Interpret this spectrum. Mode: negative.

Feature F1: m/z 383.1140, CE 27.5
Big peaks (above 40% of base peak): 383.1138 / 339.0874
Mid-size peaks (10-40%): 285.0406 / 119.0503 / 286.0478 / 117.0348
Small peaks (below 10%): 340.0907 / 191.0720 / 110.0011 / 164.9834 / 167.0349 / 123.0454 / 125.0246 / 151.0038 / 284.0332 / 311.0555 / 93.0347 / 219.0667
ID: Likely formula C21H20O7 ([M-H]-, ion C21H19O7-). Confidence 0.87.

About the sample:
Organism listed for the study: Scutellaria barbata
MS platform: Q Exactive
Dataset: Reference metabolome of Scutellaria barbata, several tissues, redundant spectra removed
